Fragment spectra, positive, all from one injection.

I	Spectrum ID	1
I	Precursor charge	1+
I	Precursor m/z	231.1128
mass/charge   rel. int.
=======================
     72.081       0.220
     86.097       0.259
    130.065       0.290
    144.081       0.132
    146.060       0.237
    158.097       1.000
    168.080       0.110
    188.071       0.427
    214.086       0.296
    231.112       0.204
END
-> C13H14N2O2, seen as [M+H]+. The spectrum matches Tetrahydroharman-3-carboxylic acid, CC1NC(C(=O)O)Cc2c1[nH]c1ccccc21 (MSI level 2). Observed at 2.1 min.
Assigned peaks: 231.112 C13H15N2O2+ precursor | 214.086 C13H12NO2+ loss of NH3 | 188.071 C11H10NO2+ loss of C2H5N | 168.080 C12H10N+ loss of CH5NO2 | 158.097 C11H12N+ loss of C2H3NO2 | 146.060 C9H8NO+ loss of C4H7NO | 144.081 C10H10N+ loss of C3H5NO2 | 130.065 C9H8N+ indolylmethyl (quinolinium)

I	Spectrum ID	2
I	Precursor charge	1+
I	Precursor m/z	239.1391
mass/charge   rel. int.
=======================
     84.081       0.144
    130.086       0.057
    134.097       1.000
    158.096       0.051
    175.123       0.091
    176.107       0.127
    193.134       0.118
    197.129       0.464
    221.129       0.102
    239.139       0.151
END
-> Ion C12H19N2O3+, likely [M+H]+ of C12H18N2O3; structure open. Likely class: Carboxylic acids and derivatives. Observed at 2.1 min.
Assigned peaks: 239.139 C12H19N2O3+ precursor | 221.129 C12H17N2O2+ loss of H2O | 197.129 C10H17N2O2+ loss of C2H2O | 193.134 C11H17N2O+ loss of CH2O2 | 176.107 C11H14NO+ loss of CH5NO2 | 175.123 C11H15N2+ loss of CH2O2 + H2O | 158.096 C11H12N+ loss of CH7NO3 | 134.097 C9H12N+ | 130.086 C6H12NO2+ | 84.081 C5H10N+
Chance of each structure for C12H18N2O3 [M+H]+: CC(=O)NC(CCCCn1cccc1)C(=O)O (in silico) (13%) | CC(=O)c1cccn1CCCCC(N)C(=O)O (in silico) (6%) | something else (81%)

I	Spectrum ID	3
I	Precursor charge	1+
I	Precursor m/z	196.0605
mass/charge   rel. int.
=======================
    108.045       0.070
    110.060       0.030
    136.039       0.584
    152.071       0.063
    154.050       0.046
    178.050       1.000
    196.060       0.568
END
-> Ion C9H10NO4+, likely [M+H]+ of C9H9NO4; structure open. Observed at 2.2 min.
Assigned peaks: 196.060 C9H10NO4+ precursor | 178.050 C9H8NO3+ loss of H2O | 154.050 C7H8NO3+ loss of C2H2O | 152.071 C8H10NO2+ loss of CO2 | 136.039 C7H6NO2+ loss of C2H4O2 | 108.045 C6H6NO+ loss of C3H4O3

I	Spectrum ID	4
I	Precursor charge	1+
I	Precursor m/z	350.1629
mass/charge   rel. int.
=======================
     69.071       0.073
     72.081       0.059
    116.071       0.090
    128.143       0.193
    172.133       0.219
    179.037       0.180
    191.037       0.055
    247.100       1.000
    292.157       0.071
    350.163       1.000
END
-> Ion C18H25ClN3O2+, likely [M+H]+ of C18H24ClN3O2; structure open. Observed at 2.2 min.
Assigned peaks: 350.163 C18H25ClN3O2+ precursor | 292.157 C16H23ClN3+ loss of C2H2O2 | 247.100 C14H16ClN2+ | 191.037 C10H8ClN2+ | 179.037 C9H8ClN2+ | 172.133 C9H18NO2+ | 128.143 C8H18N+ | 116.071 C5H10NO2+ | 72.081 C4H10N+ | 69.071 C5H9+
Chance of each structure for C18H24ClN3O2 [M+H]+: CCN(CCCC(C)Nc1ccnc2cc(Cl)ccc12)CC(=O)O (in silico) (19%) | something else (81%)

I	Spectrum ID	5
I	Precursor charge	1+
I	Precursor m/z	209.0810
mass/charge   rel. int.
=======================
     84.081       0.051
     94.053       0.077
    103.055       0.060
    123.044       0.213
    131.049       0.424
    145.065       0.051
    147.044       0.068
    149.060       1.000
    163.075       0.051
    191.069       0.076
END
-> Composition C11H13O4+; not identified further. Observed at 2.2 min.
Assigned peaks: 163.075 C10H11O2+ loss of CH2O2 | 149.060 C9H9O2+ loss of C2H4O2 | 147.044 C9H7O2+ loss of C2H6O2 | 145.065 C10H9O+ loss of CH2O2 + H2O | 131.049 C9H7O+ loss of C2H6O3 | 123.044 C7H7O2+ loss of C4H6O2 | 103.055 C8H7+

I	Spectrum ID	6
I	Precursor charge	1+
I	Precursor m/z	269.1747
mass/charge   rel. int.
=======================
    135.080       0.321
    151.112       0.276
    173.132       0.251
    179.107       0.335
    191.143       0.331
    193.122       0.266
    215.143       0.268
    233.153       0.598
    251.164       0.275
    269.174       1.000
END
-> Ion C15H25O4+, likely [M+H]+ of C15H24O4; structure open. Observed at 2.3 min.
Assigned peaks: 269.174 C15H25O4+ precursor | 251.164 C15H23O3+ loss of H2O | 233.153 C15H21O2+ loss of 2 H2O | 215.143 C15H19O+ loss of 3 H2O | 193.122 C12H17O2+ loss of C3H8O2 | 191.143 C13H19O+ loss of C2H6O3 | 179.107 C11H15O2+ loss of C4H10O2 | 173.132 C13H17+ loss of C2H8O4 | 151.112 C10H15O+ | 135.080 C9H11O+
Chance of each structure for C15H24O4 [M+H]+: Deoxydihydro-artemisinin, CC1CCC2C(C)C(O)OC3OC4(C)CCC1C32O4 (10%) | CC1CCC2C(C)COC3OC4(C)CCC1C32OO4 (3%) | something else (87%)

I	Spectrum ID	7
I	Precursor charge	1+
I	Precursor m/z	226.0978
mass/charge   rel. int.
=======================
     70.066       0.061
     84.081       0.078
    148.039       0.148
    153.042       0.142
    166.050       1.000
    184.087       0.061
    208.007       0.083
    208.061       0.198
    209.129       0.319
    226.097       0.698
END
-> No confident match or formula. Observed at 2.3 min.

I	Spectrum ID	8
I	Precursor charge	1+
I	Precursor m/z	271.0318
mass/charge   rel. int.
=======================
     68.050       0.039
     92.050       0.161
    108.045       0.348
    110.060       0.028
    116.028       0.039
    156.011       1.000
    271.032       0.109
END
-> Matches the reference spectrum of sulfamethizole. Formula C9H10N4O2S2, ion [M+H]+, structure Cc1nnc(NS(=O)(=O)c2ccc(N)cc2)s1. Observed at 2.3 min.
Assigned peaks: 271.032 C9H11N4O2S2+ precursor | 156.011 C6H6NO2S+ (*S(=O)(=O)c1ccc(N)cc1) | 116.028 C3H6N3S+ | 110.060 C6H8NO+ | 108.045 C6H6NO+ | 92.050 C6H6N+ (*c1ccc(N)cc1)

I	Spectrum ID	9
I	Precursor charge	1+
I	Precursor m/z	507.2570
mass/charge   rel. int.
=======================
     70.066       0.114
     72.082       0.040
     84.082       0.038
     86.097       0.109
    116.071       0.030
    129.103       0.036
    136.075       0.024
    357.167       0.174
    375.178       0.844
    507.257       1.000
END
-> Unknown. Observed at 2.5 min.

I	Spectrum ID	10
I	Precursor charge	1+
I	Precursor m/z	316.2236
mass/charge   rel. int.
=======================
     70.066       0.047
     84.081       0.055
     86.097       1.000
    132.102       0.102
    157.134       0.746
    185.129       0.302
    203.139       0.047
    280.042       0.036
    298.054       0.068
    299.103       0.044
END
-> Ion C15H30N3O4+, likely [M+H]+ of C15H29N3O4; structure open. Observed at 2.5 min.
Assigned peaks: 203.139 C9H19N2O3+ | 185.129 C9H17N2O2+ | 157.134 C8H17N2O+ | 132.102 C6H14NO2+ | 86.097 C5H12N+ | 84.081 C5H10N+ | 70.066 C4H8N+
Chance of each structure for C15H29N3O4 [M+H]+: Ala-Ile-Ile, CCC(C)C(NC(=O)C(NC(=O)C(C)N)C(C)CC)C(=O)O (8%) | Ala-Ile-Leu, CCC(C)C(NC(=O)C(C)N)C(=O)NC(CC(C)C)C(=O)O (6%) | Ala-Leu-Ile, CCC(C)C(NC(=O)C(CC(C)C)NC(=O)C(C)N)C(=O)O (5%) | Ala-Leu-Leu, CC(C)CC(NC(=O)C(CC(C)C)NC(=O)C(C)N)C(=O)O (3%) | something else (78%)

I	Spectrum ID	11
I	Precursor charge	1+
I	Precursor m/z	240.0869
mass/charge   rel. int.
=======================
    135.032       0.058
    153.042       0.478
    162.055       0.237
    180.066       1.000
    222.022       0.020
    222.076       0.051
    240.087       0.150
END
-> Ion C11H14NO5+, likely [M+H]+ of C11H13NO5; structure open. Likely class: Carboxylic acids and derivatives. Observed at 2.5 min.
Assigned peaks: 240.087 C11H14NO5+ precursor | 222.076 C11H12NO4+ loss of H2O | 180.066 C9H10NO3+ loss of C2H4O2 | 162.055 C9H8NO2+ loss of C2H6O3 | 153.042 C7H7NO3+•
Chance of each structure for C11H13NO5 [M+H]+: COC(=O)C(C)Nc1cc(C(=O)O)ccc1O (in silico) (20%) | something else (80%)

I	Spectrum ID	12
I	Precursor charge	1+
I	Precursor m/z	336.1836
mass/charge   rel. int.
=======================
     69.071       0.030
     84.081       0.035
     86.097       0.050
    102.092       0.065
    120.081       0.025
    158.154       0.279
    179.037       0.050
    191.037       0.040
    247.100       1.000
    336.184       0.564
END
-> [M+H]+ of Hydroxychloroquine (C18H26ClN3O); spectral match. CCN(CCO)CCCC(C)Nc1ccnc2cc(Cl)ccc12. Observed at 2.6 min.
Assigned peaks: 336.184 C18H27ClN3O+ precursor | 247.100 C14H16ClN2+ (*CCCC(C)Nc1ccnc2cc(Cl)ccc12) | 191.037 C10H8ClN2+ | 179.037 C9H8ClN2+ (*Nc1ccnc2cc(Cl)ccc12) | 158.154 C9H20NO+ (*C(C)CCCN(CC)CCO) | 102.092 C5H12NO+ (*CN(CC)CCO) | 84.081 C5H10N+ | 69.071 C5H9+

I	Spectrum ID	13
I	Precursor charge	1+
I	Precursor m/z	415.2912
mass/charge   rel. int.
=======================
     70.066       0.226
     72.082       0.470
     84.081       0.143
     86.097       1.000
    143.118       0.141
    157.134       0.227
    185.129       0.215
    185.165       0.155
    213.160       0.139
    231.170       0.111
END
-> Ion C20H39N4O5+, likely [M+H]+ of C20H38N4O5; structure open. Observed at 2.8 min.
Assigned peaks: 231.170 C11H23N2O3+ | 213.160 C11H21N2O2+ | 185.165 C10H21N2O+ | 185.129 C9H17N2O2+ | 157.134 C8H17N2O+ | 143.118 C7H15N2O+ | 86.097 C5H12N+ | 84.081 C5H10N+ | 72.082 C4H10N+ | 70.066 C4H8N+

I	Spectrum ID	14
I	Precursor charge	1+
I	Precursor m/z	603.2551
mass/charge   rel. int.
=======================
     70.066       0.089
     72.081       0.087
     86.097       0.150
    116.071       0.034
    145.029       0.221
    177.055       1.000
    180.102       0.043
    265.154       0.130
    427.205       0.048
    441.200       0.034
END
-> Unassigned. Observed at 2.9 min.

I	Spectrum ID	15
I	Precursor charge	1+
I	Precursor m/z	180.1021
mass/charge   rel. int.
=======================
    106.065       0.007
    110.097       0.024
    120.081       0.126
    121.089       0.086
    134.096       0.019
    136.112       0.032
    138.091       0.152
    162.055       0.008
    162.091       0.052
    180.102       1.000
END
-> Composition C10H14NO2+; not identified further. Observed at 2.9 min.
Assigned peaks: 180.102 C10H14NO2+ precursor | 162.091 C10H12NO+ loss of H2O | 138.091 C8H12NO+ loss of C2H2O | 136.112 C9H14N+ loss of CO2 | 134.096 C9H12N+ loss of CH2O2 | 121.089 C8H11N+• | 120.081 C8H10N+ loss of C2H4O2 | 110.097 C7H12N+ loss of C3H2O2 | 106.065 C7H8N+ loss of C3H6O2

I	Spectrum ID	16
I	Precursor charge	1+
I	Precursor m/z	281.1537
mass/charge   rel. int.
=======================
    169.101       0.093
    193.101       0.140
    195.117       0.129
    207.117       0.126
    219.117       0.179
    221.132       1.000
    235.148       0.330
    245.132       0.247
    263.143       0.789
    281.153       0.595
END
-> Composition C19H21O2+; not identified further. Observed at 3.0 min.
Assigned peaks: 281.153 C19H21O2+ precursor | 263.143 C19H19O+ loss of H2O | 245.132 C19H17+ loss of 2 H2O | 235.148 C18H19+ loss of CH2O2 | 221.132 C17H17+ loss of C2H4O2 | 219.117 C17H15+ loss of C2H6O2 | 207.117 C16H15+ loss of C3H6O2 | 195.117 C15H15+ loss of C4H6O2 | 193.101 C15H13+ loss of C4H8O2 | 169.101 C13H13+

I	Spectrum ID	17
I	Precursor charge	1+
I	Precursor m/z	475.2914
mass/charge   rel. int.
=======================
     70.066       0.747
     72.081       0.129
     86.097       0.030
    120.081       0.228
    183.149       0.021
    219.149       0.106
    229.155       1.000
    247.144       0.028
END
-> Composition C25H39N4O5+; not identified further. Observed at 3.0 min.
Assigned peaks: 229.155 C11H21N2O3+ | 219.149 C13H19N2O+ | 120.081 C8H10N+ | 72.081 C4H10N+ | 70.066 C4H8N+

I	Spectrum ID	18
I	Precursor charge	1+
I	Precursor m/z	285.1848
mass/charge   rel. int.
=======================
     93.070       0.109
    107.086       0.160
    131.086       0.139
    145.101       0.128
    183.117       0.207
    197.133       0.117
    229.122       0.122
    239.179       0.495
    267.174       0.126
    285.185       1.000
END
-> Composition C19H25O2+; not identified further. Observed at 3.1 min.
Assigned peaks: 285.185 C19H25O2+ precursor | 267.174 C19H23O+ loss of H2O | 239.179 C18H23+ loss of CH2O2 | 229.122 C15H17O2+ loss of C4H8 | 197.133 C15H17+ loss of C4H8O2 | 183.117 C14H15+ | 145.101 C11H13+ | 131.086 C10H11+ | 107.086 C8H11+ | 93.070 C7H9+

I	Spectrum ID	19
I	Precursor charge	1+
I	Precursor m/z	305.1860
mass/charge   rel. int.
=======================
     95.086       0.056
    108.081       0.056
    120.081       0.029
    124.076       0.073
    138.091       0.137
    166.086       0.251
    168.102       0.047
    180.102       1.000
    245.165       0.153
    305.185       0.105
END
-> Composition C17H25N2O3+; not identified further. Observed at 3.1 min.
Assigned peaks: 305.185 C17H25N2O3+ precursor | 245.165 C15H21N2O+ loss of C2H4O2 | 180.102 C10H14NO2+ | 168.102 C9H14NO2+ | 166.086 C9H12NO2+ | 138.091 C8H12NO+ | 124.076 C7H10NO+ | 108.081 C7H10N+ | 95.086 C7H11+

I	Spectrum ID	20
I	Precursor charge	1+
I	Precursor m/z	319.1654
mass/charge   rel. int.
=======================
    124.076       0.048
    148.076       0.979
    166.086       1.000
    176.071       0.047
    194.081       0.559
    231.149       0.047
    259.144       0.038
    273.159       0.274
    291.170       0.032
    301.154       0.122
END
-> Composition C17H23N2O4+; not identified further. Observed at 3.1 min.
Assigned peaks: 301.154 C17H21N2O3+ loss of H2O | 273.159 C16H21N2O2+ loss of CH2O2 | 231.149 C14H19N2O+ loss of C3H4O3 | 194.081 C10H12NO3+ | 176.071 C10H10NO2+ | 166.086 C9H12NO2+ | 148.076 C9H10NO+ | 124.076 C7H10NO+

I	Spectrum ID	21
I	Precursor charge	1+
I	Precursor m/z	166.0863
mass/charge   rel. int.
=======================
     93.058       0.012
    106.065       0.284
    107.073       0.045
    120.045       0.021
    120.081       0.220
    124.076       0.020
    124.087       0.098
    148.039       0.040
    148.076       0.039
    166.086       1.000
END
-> Ion C9H12NO2+, likely [M+H]+ of C9H11NO2; structure open. Observed at 3.2 min.
Assigned peaks: 166.086 C9H12NO2+ precursor | 148.076 C9H10NO+ loss of H2O | 124.076 C7H10NO+ loss of C2H2O | 120.081 C8H10N+ loss of CH2O2 | 120.045 C7H6NO+ loss of C2H6O | 107.073 C7H9N+• | 106.065 C7H8N+ loss of C2H4O2
Chance of each structure for C9H11NO2 [M+H]+: 3-(3-aminophenyl)propanoic acid, Nc1cccc(CCC(=O)O)c1 (23%) | 3-(4-Aminophenyl)propionic acid, Nc1ccc(CCC(=O)O)cc1 (4%) | something else (73%)

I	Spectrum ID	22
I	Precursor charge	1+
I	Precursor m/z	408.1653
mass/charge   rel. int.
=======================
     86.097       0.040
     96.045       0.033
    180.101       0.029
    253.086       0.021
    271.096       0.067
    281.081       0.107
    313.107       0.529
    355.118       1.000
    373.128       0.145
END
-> Ion C20H26NO8+, likely [M+NH4]+ of C20H22O8; structure open. Observed at 3.2 min.
Assigned peaks: 373.128 C20H21O7+ loss of H2O + NH3 | 355.118 C20H19O6+ loss of 2 H2O + NH3 | 313.107 C18H17O5+ loss of C2H9NO3 | 281.081 C17H13O4+ | 271.096 C16H15O4+
Chance of each structure for C20H22O8 [M+NH4]+: COc1cc(CCC(=O)O)cc(-c2cc(CCC(=O)O)cc(OC)c2O)c1O (19%) | something else (81%)

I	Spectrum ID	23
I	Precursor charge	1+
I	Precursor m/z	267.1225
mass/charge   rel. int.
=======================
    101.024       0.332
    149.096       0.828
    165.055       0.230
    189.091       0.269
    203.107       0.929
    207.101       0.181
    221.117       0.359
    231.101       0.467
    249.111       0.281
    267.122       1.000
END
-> Best ion formula, uncertain: C14H19O5+. Observed at 3.2 min.
Assigned peaks: 267.122 C14H19O5+ precursor | 231.101 C14H15O3+ loss of 2 H2O | 221.117 C13H17O3+ loss of CH2O2 | 207.101 C12H15O3+ loss of C2H4O2 | 203.107 C13H15O2+ loss of CH2O2 + H2O | 189.091 C12H13O2+ loss of C2H6O3 | 165.055 C9H9O3+ | 149.096 C10H13O+ | 101.024 C4H5O3+

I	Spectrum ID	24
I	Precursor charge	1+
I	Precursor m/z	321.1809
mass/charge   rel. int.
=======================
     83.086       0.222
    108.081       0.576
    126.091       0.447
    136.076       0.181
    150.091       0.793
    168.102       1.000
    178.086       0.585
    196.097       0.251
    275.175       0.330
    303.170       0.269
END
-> Ion C17H25N2O4+, likely [M+H]+ of C17H24N2O4; structure open. Observed at 3.3 min.
Assigned peaks: 303.170 C17H23N2O3+ loss of H2O | 275.175 C16H23N2O2+ loss of CH2O2 | 196.097 C10H14NO3+ | 178.086 C10H12NO2+ | 168.102 C9H14NO2+ | 150.091 C9H12NO+ | 136.076 C8H10NO+ | 126.091 C7H12NO+ | 108.081 C7H10N+ | 83.086 C6H11+

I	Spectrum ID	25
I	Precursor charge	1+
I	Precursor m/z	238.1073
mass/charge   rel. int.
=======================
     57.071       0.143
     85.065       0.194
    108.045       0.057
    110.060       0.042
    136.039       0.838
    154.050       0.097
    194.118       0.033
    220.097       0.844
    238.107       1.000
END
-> Ion C12H16NO4+, likely [M+H]+ of C12H15NO4; structure open. Observed at 3.3 min.
Assigned peaks: 238.107 C12H16NO4+ precursor | 220.097 C12H14NO3+ loss of H2O | 154.050 C7H8NO3+ loss of C5H8O | 136.039 C7H6NO2+ | 110.060 C6H8NO+ | 108.045 C6H6NO+ | 85.065 C5H9O+ | 57.071 C4H9+
Chance of each structure for C12H15NO4 [M+H]+: 2-hydroxy-5-(pentanoylamino)benzoic acid, CCCCC(=O)Nc1ccc(O)c(C(=O)O)c1 (in silico) (19%) | something else (81%)

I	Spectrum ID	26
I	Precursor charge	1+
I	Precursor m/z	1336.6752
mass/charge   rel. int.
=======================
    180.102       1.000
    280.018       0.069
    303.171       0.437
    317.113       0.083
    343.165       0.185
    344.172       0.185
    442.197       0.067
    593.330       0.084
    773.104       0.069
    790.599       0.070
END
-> Not annotated. Observed at 3.4 min.

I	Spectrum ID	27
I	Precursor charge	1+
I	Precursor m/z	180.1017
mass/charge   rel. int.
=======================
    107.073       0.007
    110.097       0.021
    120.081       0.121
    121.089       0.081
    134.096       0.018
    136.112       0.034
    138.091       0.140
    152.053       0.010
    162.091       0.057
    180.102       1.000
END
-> Composition C10H14NO2+; not identified further. May be an in-source fragment. Observed at 3.4 min.
Assigned peaks: 180.102 C10H14NO2+ precursor | 162.091 C10H12NO+ loss of H2O | 138.091 C8H12NO+ loss of C2H2O | 136.112 C9H14N+ loss of CO2 | 134.096 C9H12N+ loss of CH2O2 | 121.089 C8H11N+• | 120.081 C8H10N+ loss of C2H4O2 | 110.097 C7H12N+ loss of C3H2O2

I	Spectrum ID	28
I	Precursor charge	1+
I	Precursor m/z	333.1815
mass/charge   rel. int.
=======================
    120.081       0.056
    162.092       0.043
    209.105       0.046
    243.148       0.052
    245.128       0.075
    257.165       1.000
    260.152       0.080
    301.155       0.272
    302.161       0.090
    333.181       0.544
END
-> Ion C18H25N2O4+, likely [M+H]+ of C18H24N2O4; structure open. Observed at 3.5 min.
Assigned peaks: 333.181 C18H25N2O4+ precursor | 301.155 C17H21N2O3+ loss of CH4O | 257.165 C16H21N2O+ loss of C2H4O3 | 245.128 C14H17N2O2+ loss of C4H8O2 | 162.092 C10H12NO+ | 120.081 C8H10N+

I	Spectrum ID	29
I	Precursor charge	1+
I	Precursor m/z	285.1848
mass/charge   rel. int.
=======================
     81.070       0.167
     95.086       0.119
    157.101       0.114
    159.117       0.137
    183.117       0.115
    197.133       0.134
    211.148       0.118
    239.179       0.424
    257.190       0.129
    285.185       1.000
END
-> Composition C19H25O2+; not identified further. Observed at 3.5 min.
Assigned peaks: 285.185 C19H25O2+ precursor | 257.190 C18H25O+ loss of CO | 239.179 C18H23+ loss of CH2O2 | 211.148 C16H19+ loss of C3H6O2 | 197.133 C15H17+ loss of C4H8O2 | 183.117 C14H15+ | 159.117 C12H15+ | 157.101 C12H13+ | 95.086 C7H11+ | 81.070 C6H9+

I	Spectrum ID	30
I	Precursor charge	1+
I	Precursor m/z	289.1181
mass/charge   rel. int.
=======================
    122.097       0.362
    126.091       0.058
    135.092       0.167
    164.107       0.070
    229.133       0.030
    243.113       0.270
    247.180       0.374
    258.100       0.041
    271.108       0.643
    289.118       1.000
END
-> Composition C15H17N2O4+; not identified further. Observed at 3.6 min.
Assigned peaks: 289.118 C15H17N2O4+ precursor | 271.108 C15H15N2O3+ loss of H2O | 243.113 C14H15N2O2+ loss of CH2O2 | 164.107 C10H14NO+ | 135.092 C8H11N2+ | 126.091 C7H12NO+ | 122.097 C8H12N+

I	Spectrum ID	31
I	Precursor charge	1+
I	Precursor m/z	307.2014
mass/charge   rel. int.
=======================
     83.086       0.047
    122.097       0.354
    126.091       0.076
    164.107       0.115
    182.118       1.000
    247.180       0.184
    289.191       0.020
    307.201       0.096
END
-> Best ion formula, uncertain: C17H27N2O3+. Observed at 3.6 min.
Assigned peaks: 307.201 C17H27N2O3+ precursor | 247.180 C15H23N2O+ loss of C2H4O2 | 182.118 C10H16NO2+ | 164.107 C10H14NO+ | 126.091 C7H12NO+ | 122.097 C8H12N+ | 83.086 C6H11+

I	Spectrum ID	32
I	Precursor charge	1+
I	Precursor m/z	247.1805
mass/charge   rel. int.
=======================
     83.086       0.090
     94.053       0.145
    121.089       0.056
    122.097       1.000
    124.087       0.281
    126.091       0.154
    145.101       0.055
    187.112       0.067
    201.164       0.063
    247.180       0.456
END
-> Composition C15H23N2O+; not identified further. Observed at 3.6 min.
Assigned peaks: 247.180 C15H23N2O+ precursor | 187.112 C13H15O+ loss of C2H8N2 | 145.101 C11H13+ | 126.091 C7H12NO+ | 122.097 C8H12N+ | 94.053 C5H6N2+• | 83.086 C6H11+

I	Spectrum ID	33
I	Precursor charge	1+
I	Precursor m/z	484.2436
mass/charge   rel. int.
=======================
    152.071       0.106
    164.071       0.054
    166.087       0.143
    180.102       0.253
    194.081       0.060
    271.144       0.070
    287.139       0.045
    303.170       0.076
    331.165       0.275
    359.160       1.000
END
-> Ion C26H34N3O6+, likely [M+H]+ of C26H33N3O6; structure open. Likely class: Tetrapyrroles and derivatives. Observed at 3.6 min.
Assigned peaks: 359.160 C19H23N2O5+ | 331.165 C18H23N2O4+ | 303.170 C17H23N2O3+ | 287.139 C16H19N2O3+ | 271.144 C16H19N2O2+ | 194.081 C10H12NO3+ | 180.102 C10H14NO2+ | 166.087 C9H12NO2+ | 164.071 C9H10NO2+ | 152.071 C8H10NO2+

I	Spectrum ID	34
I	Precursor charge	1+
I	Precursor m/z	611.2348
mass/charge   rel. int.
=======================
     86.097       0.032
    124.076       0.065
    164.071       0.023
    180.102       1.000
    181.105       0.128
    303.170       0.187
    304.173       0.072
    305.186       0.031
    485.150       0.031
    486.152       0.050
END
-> Unknown. Observed at 3.7 min.

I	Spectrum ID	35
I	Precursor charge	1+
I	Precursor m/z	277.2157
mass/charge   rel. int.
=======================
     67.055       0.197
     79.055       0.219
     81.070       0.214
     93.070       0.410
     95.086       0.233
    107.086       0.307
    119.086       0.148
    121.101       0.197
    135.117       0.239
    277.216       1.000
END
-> Composition C18H29O2+; not identified further. Observed at 3.8 min.
Assigned peaks: 277.216 C18H29O2+ precursor | 135.117 C10H15+ | 121.101 C9H13+ | 119.086 C9H11+ | 107.086 C8H11+ | 95.086 C7H11+ | 93.070 C7H9+ | 81.070 C6H9+ | 79.055 C6H7+ | 67.055 C5H7+

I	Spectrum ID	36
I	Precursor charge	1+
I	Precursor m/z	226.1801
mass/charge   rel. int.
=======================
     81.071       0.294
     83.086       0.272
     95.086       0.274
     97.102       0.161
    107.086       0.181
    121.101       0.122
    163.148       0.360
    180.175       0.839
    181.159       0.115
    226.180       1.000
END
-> Composition C13H24NO2+; not identified further. Observed at 3.8 min.
Assigned peaks: 226.180 C13H24NO2+ precursor | 181.159 C12H21O+ loss of CH3NO | 180.175 C12H22N+ loss of CH2O2 | 163.148 C12H19+ loss of CH5NO2 | 121.101 C9H13+ | 107.086 C8H11+ | 97.102 C7H13+ | 95.086 C7H11+ | 83.086 C6H11+ | 81.071 C6H9+

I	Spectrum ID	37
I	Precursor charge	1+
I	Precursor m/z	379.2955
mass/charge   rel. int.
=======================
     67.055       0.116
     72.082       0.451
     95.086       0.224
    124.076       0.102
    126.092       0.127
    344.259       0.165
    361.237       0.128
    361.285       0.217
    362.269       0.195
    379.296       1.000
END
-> Composition C22H39N2O3+; not identified further. Observed at 3.9 min.
Assigned peaks: 379.296 C22H39N2O3+ precursor | 362.269 C22H36NO3+ loss of NH3 | 361.285 C22H37N2O2+ loss of H2O | 344.259 C22H34NO2+ loss of H2O + NH3 | 126.092 C7H12NO+ | 124.076 C7H10NO+ | 95.086 C7H11+ | 72.082 C4H10N+ | 67.055 C5H7+

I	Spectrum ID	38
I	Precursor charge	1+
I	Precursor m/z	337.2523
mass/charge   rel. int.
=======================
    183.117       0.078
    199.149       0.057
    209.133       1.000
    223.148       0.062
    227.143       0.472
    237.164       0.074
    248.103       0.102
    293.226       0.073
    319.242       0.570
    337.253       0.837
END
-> Best ion formula, uncertain: C24H33O+. May be an in-source fragment. Observed at 3.9 min.
Assigned peaks: 337.253 C24H33O+ precursor | 319.242 C24H31+ loss of H2O | 293.226 C22H29+ loss of C2H4O | 237.164 C18H21+ | 227.143 C16H19O+ | 223.148 C17H19+ | 209.133 C16H17+ | 199.149 C15H19+ | 183.117 C14H15+

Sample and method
Sample origin: Homo sapiens
Mass spectrometer: Q Exactive
Study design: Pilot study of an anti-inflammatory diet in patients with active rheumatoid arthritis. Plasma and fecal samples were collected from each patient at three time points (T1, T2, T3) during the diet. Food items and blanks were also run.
Sample: treatment: anti-inflammatory diet; clinical group: rheumatoid arthritis; extract: methanol-water (1:1); time: visit T1; material: feces; method: C18 reverse phase, ESI positive, Q Exactive
Data set: Pilot Anti-inflammatory Diet in Rheumatoid Arthritis Patients with Active Disease
